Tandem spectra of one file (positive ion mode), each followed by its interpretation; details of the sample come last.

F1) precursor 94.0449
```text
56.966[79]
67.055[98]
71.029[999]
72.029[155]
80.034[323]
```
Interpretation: Not annotated. tR 540 s.

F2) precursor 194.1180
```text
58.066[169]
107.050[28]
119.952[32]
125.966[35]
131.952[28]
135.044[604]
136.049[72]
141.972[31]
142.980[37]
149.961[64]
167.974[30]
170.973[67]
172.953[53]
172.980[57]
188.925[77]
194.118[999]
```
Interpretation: C11H16NO2+; most likely C11H15NO2 as [M+H]+. No structure assigned. tR 540 s.
Peak formulas, by exact mass: 58.066 = C3H8N+; 107.050 = C7H7O+ (loss of C4H9NO); 135.044 = C8H7O2+ (loss of C3H9N); 194.118 = C11H16NO2+ (precursor)
Ranked candidates for C11H15NO2 [M+H]+: Butyl 4-aminobenzoate, CCCCOC(=O)c1ccc(N)cc1, p=0.14; CNC(C)Cc1cccc(C(=O)O)c1 (in silico), p=0.04; none of these, p=0.82

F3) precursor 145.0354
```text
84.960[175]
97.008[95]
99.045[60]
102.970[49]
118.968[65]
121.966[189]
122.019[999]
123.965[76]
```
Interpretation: No confident match or formula. tR 539 s.

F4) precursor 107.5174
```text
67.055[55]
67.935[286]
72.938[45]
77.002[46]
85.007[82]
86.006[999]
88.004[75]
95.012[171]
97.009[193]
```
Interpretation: No confident match or formula. tR 535 s.

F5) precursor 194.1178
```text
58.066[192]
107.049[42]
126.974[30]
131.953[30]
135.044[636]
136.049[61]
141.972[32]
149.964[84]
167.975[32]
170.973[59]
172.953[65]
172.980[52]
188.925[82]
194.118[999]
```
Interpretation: C11H16NO2+; most likely C11H15NO2 as [M+H]+. No structure assigned. tR 529 s.
Peak formulas, by exact mass: 58.066 = C3H8N+; 107.049 = C7H7O+ (loss of C4H9NO); 135.044 = C8H7O2+ (loss of C3H9N); 194.118 = C11H16NO2+ (precursor)

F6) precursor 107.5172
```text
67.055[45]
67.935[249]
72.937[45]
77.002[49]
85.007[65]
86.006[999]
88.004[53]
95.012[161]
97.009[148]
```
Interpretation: Unknown. tR 525 s.

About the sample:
Organism: Mus musculus
MS platform: Q-Exactive
Preparation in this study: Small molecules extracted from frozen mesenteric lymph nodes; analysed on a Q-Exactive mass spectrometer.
Genotype: LDLR knockout
Latitude and longitude as deposited: 32.84 N, 117.26 W
Treatment: room air control
Material: mesenteric lymph node
Medium: high-fat diet
Time: 6 weeks
Project: Mouse Mesenteric Lymph Node Metabolites
Repository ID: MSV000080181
